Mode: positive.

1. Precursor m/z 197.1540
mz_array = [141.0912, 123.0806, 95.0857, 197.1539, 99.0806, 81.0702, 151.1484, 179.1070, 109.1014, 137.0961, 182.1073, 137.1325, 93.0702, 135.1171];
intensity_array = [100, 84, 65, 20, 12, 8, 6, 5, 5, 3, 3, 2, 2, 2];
Ion formula C12H21O2+; adduct and structure open. tR 568 s.
Annotated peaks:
- 81.0702 C6H9+
- 95.0857 C7H11+
- 99.0806 C6H11O+ (C6H10O lost)
- 109.1014 C8H13+ (C4H8O2 lost)
- 123.0806 C8H11O+ (C4H10O lost)
- 141.0912 C8H13O2+ (C4H8 lost)
- 151.1484 C11H19+ (CH2O2 lost)
- 197.1539 precursor

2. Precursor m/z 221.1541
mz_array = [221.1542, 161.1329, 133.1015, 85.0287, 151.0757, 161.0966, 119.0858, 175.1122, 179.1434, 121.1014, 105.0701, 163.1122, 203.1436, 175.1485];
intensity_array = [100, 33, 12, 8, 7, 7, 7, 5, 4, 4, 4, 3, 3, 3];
Ion formula C14H21O2+; adduct and structure open. tR 578 s.
Annotated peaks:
- 85.0287 C4H5O2+
- 105.0701 C8H9+
- 119.0858 C9H11+
- 121.1014 C9H13+
- 133.1015 C10H13+ (C4H8O2 lost)
- 151.0757 C9H11O2+ (C5H10 lost)
- 161.0966 C11H13O+ (C3H8O lost)
- 161.1329 C12H17+ (C2H4O2 lost)
- 163.1122 C11H15O+ (C3H6O lost)
- 175.1122 C12H15O+ (C2H6O lost)
- 175.1485 C13H19+ (CH2O2 lost)
- 179.1434 C12H19O+ (C2H2O lost)
- 203.1436 C14H19O+ (H2O lost)
- 221.1542 precursor

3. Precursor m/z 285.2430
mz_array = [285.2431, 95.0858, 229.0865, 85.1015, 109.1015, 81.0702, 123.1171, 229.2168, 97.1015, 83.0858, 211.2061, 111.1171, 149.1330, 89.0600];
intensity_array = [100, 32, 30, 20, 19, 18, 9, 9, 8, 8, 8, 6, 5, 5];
Ion formula C17H33O3+; adduct and structure open. tR 576 s.
Annotated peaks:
- 81.0702 C6H9+
- 83.0858 C6H11+
- 85.1015 C6H13+
- 95.0858 C7H11+
- 97.1015 C7H13+
- 109.1015 C8H13+
- 111.1171 C8H15+
- 123.1171 C9H15+
- 149.1330 C11H17+
- 211.2061 C14H27O+ (C3H6O2 lost)
- 229.2168 C14H29O2+ (C3H4O lost)
- 285.2431 precursor

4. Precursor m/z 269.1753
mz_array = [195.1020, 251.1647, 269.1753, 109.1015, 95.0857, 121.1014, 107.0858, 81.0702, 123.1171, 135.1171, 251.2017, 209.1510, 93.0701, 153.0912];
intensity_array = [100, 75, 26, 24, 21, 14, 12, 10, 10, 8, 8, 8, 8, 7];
Likely formula C15H24O4 ([M+H]+, ion C15H25O4+). tR 561 s.
Annotated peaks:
- 81.0702 C6H9+
- 93.0701 C7H9+
- 95.0857 C7H11+
- 107.0858 C8H11+
- 109.1015 C8H13+
- 121.1014 C9H13+
- 123.1171 C9H15+
- 135.1171 C10H15+
- 153.0912 C9H13O2+
- 195.1020 C11H15O3+ (C4H10O lost)
- 251.1647 C15H23O3+ (H2O lost)
- 269.1753 precursor

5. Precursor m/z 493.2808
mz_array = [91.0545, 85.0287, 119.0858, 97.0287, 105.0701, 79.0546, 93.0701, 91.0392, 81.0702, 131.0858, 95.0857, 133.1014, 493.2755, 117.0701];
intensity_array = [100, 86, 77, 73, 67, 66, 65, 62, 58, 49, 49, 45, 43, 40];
Ion formula C27H41O8+; adduct and structure open. tR 580 s.
Annotated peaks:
- 79.0546 C6H7+
- 81.0702 C6H9+
- 85.0287 C4H5O2+
- 91.0392 C3H7O3+
- 91.0545 C7H7+
- 93.0701 C7H9+
- 95.0857 C7H11+
- 97.0287 C5H5O2+
- 105.0701 C8H9+
- 117.0701 C9H9+
- 119.0858 C9H11+
- 131.0858 C10H11+
- 133.1014 C10H13+
- 493.2755 precursor

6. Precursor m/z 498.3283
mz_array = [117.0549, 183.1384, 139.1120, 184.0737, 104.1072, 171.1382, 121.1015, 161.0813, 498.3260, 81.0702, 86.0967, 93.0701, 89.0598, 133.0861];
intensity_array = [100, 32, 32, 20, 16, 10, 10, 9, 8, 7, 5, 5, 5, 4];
Likely formula C23H44O10 ([M+NH4]+, ion C23H48NO10+). tR 565 s.
Annotated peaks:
- 81.0702 C6H9+
- 89.0598 C4H9O2+
- 93.0701 C7H9+
- 117.0549 C5H9O3+
- 121.1015 C9H13+
- 139.1120 C9H15O+
- 161.0813 C7H13O4+
- 171.1382 C10H19O2+
- 183.1384 C11H19O2+
- 184.0737 C9H12O4+•
- 498.3260 precursor

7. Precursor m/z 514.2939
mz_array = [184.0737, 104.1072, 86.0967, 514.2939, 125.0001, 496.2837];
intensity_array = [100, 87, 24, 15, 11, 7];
lysophosphatidylcholine; LPC 18:5; C26H44NO7P; [M+H]+. tR 563 s.
Annotated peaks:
- 86.0967 C5H12N+
- 104.1072 C5H14NO+
- 125.0001 C2H6O4P+
- 184.0737 C5H15NO4P+
- 496.2837 C26H43NO6P+ (H2O lost)
- 514.2939 precursor

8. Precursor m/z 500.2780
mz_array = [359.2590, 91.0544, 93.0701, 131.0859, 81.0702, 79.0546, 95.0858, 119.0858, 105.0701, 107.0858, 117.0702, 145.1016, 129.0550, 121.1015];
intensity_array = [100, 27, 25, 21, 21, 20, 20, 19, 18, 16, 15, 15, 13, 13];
Lipid: LPE 20:5 (C25H42NO7P, [M+H]+). tR 580 s.
Annotated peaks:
- 79.0546 C6H7+
- 81.0702 C6H9+
- 91.0544 C7H7+
- 93.0701 C7H9+
- 95.0858 C7H11+
- 105.0701 C8H9+
- 107.0858 C8H11+
- 117.0702 C9H9+
- 119.0858 C9H11+
- 121.1015 C9H13+
- 129.0550 C6H9O3+
- 131.0859 C10H11+
- 145.1016 C11H13+
- 359.2590 C23H35O3+

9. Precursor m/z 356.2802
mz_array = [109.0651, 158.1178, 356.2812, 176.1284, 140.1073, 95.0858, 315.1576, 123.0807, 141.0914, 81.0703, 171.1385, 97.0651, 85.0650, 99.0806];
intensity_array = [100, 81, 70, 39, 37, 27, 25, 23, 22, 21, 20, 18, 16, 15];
Ion formula C20H38NO4+; adduct and structure open. tR 562 s.
Annotated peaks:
- 81.0703 C6H9+
- 85.0650 C5H9O+
- 95.0858 C7H11+
- 97.0651 C6H9O+
- 99.0806 C6H11O+
- 109.0651 C7H9O+
- 123.0807 C8H11O+
- 140.1073 C8H14NO+
- 141.0914 C8H13O2+
- 158.1178 C8H16NO2+
- 171.1385 C10H19O2+
- 176.1284 C8H18NO3+
- 356.2812 precursor

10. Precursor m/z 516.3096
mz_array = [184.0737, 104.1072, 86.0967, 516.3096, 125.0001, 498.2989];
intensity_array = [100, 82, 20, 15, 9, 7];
Fragments are those of a lysophosphatidylcholine. Mass fits LPC 18:4, C26H46NO7P, as [M+H]+. tR 571 s.
Annotated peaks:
- 86.0967 C5H12N+
- 104.1072 C5H14NO+
- 125.0001 C2H6O4P+
- 184.0737 C5H15NO4P+
- 498.2989 C26H45NO6P+ (H2O lost)
- 516.3096 precursor

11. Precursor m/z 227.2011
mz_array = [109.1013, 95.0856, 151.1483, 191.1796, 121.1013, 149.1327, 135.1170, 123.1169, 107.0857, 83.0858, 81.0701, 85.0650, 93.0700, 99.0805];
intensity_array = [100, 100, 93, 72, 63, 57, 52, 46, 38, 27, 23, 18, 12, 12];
Ion formula C14H27O2+; adduct and structure open. tR 583 s.
Annotated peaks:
- 81.0701 C6H9+
- 83.0858 C6H11+
- 85.0650 C5H9O+
- 93.0700 C7H9+
- 95.0856 C7H11+
- 99.0805 C6H11O+
- 107.0857 C8H11+
- 109.1013 C8H13+
- 121.1013 C9H13+
- 123.1169 C9H15+
- 149.1327 C11H17+ (C3H10O2 lost)
- 151.1483 C11H19+ (C3H8O2 lost)
- 191.1796 C14H23+ (2 H2O lost)

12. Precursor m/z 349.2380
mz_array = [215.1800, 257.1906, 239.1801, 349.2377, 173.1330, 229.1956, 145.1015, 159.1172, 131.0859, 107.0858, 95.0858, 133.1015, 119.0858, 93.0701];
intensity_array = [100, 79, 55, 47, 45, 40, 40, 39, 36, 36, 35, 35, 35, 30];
Ion formula C21H33O4+; adduct and structure open. tR 581 s.
Annotated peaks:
- 93.0701 C7H9+
- 95.0858 C7H11+
- 107.0858 C8H11+
- 119.0858 C9H11+
- 131.0859 C10H11+
- 133.1015 C10H13+
- 145.1015 C11H13+
- 159.1172 C12H15+
- 173.1330 C13H17+
- 215.1800 C16H23+
- 229.1956 C17H25+
- 239.1801 C18H23+
- 257.1906 C18H25O+ (C3H8O3 lost)
- 349.2377 precursor

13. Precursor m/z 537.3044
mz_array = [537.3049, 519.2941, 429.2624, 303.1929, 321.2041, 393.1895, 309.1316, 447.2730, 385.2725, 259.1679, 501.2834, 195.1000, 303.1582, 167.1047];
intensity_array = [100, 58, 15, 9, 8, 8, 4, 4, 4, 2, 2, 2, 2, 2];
Likely formula C27H46O9 ([M+Na]+, ion C27H46NaO9+). tR 578 s.
Annotated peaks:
- 303.1929 C17H28NaO3+
- 309.1316 C14H22NaO6+
- 321.2041 C17H30NaO4+
- 385.2725 C23H38NaO3+
- 393.1895 C19H30NaO7+
- 429.2624 C24H38NaO5+
- 447.2730 C24H40NaO6+ (C3H6O3 lost)
- 519.2941 C27H44NaO8+ (H2O lost)
- 537.3049 precursor

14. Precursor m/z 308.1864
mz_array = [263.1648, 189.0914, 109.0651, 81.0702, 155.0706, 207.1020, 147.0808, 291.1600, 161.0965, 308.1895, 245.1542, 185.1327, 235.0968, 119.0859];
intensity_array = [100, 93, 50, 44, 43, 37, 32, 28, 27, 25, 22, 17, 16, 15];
Ion formula C17H26NO4+; adduct and structure open. tR 564 s.
Annotated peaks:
- 81.0702 C6H9+
- 109.0651 C7H9O+
- 119.0859 C9H11+
- 147.0808 C10H11O+
- 155.0706 C8H11O3+
- 161.0965 C11H13O+
- 185.1327 C14H17+
- 189.0914 C12H13O2+
- 207.1020 C12H15O3+
- 235.0968 C13H15O4+ (C4H11N lost)
- 245.1542 C16H21O2+ (CH5NO2 lost)
- 263.1648 C16H23O3+ (CH3NO lost)
- 291.1600 C17H23O4+ (NH3 lost)
- 308.1895 precursor

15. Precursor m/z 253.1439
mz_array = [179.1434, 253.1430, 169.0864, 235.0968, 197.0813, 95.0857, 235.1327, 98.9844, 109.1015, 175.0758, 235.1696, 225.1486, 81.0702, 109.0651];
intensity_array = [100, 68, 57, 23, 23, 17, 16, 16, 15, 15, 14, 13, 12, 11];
Likely formula C14H20O4 ([M+H]+, ion C14H21O4+). tR 562 s.
Annotated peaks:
- 81.0702 C6H9+
- 95.0857 C7H11+
- 109.0651 C7H9O+
- 109.1015 C8H13+
- 169.0864 C9H13O3+ (C5H8O lost)
- 175.0758 C11H11O2+ (C3H10O2 lost)
- 179.1434 C12H19O+ (C2H2O3 lost)
- 197.0813 C10H13O4+ (C4H8 lost)
- 225.1486 C13H21O3+ (CO lost)
- 235.1327 C14H19O3+ (H2O lost)
- 253.1430 precursor

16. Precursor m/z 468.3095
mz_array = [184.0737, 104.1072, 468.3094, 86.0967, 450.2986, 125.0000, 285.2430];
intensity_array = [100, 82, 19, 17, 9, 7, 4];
LPC 14:0, C22H46NO7P, [M+H]+; lysophosphatidylcholine by its class-specific fragments. tR 583 s.
Annotated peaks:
- 86.0967 C5H12N+
- 104.1072 C5H14NO+
- 125.0000 C2H6O4P+
- 184.0737 C5H15NO4P+
- 450.2986 C22H45NO6P+ (H2O lost)
- 468.3094 precursor

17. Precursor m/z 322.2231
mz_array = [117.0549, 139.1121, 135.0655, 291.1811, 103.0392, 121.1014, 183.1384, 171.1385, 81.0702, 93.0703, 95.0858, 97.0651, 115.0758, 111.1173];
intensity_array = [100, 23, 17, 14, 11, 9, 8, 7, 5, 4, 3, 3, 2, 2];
Likely formula C15H28O6 ([M+NH4]+, ion C15H32NO6+). tR 574 s.
Annotated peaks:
- 81.0702 C6H9+
- 103.0392 C4H7O3+
- 117.0549 C5H9O3+
- 121.1014 C9H13+
- 135.0655 C5H11O4+
- 139.1121 C9H15O+
- 171.1385 C10H19O2+
- 291.1811 C14H27O6+ (CH5N lost)

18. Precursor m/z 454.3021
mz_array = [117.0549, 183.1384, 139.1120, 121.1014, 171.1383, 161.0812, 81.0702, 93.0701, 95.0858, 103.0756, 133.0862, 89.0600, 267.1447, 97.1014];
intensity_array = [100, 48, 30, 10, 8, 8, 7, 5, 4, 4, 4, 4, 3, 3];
Likely formula C21H40O9 ([M+NH4]+, ion C21H44NO9+). tR 566 s.
Annotated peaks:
- 81.0702 C6H9+
- 93.0701 C7H9+
- 95.0858 C7H11+
- 103.0756 C5H11O2+
- 117.0549 C5H9O3+
- 121.1014 C9H13+
- 139.1120 C9H15O+
- 161.0812 C7H13O4+
- 171.1383 C10H19O2+
- 183.1384 C11H19O2+
Structure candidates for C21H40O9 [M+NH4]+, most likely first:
- 0.15 COC(=O)CCCCCCCCOCCOCCOCCOCCOCC(=O)OC (in silico)
- 0.85 something else

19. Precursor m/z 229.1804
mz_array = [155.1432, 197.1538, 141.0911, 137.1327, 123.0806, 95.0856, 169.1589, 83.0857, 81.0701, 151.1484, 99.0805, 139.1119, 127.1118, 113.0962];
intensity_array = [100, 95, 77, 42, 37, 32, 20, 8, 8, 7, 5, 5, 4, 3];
Likely formula C13H24O3 ([M+H]+, ion C13H25O3+). tR 573 s.
Annotated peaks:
- 81.0701 C6H9+
- 83.0857 C6H11+
- 95.0856 C7H11+
- 99.0805 C6H11O+
- 123.0806 C8H11O+
- 127.1118 C8H15O+
- 137.1327 C10H17+ (C3H8O3 lost)
- 139.1119 C9H15O+ (C4H10O2 lost)
- 141.0911 C8H13O2+ (C5H12O lost)
- 151.1484 C11H19+ (C2H6O3 lost)
- 155.1432 C10H19O+ (C3H6O2 lost)
- 169.1589 C11H21O+ (C2H4O2 lost)
- 197.1538 C12H21O2+ (CH4O lost)

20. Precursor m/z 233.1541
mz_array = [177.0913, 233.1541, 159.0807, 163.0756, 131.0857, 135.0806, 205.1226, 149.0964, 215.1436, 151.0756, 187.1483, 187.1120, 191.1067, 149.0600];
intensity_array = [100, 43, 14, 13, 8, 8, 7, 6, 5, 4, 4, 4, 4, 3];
Ion formula C15H21O2+; adduct and structure open. tR 566 s.
Annotated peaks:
- 131.0857 C10H11+
- 135.0806 C9H11O+ (C6H10O lost)
- 149.0964 C10H13O+ (C5H8O lost)
- 151.0756 C9H11O2+ (C6H10 lost)
- 159.0807 C11H11O+ (C4H10O lost)
- 163.0756 C10H11O2+ (C5H10 lost)
- 177.0913 C11H13O2+ (C4H8 lost)
- 205.1226 C13H17O2+ (C2H4 lost)
- 215.1436 C15H19O+ (H2O lost)
- 233.1541 precursor

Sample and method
Source given for the study: environmental samples
Acquired on: Q Exactive
Material: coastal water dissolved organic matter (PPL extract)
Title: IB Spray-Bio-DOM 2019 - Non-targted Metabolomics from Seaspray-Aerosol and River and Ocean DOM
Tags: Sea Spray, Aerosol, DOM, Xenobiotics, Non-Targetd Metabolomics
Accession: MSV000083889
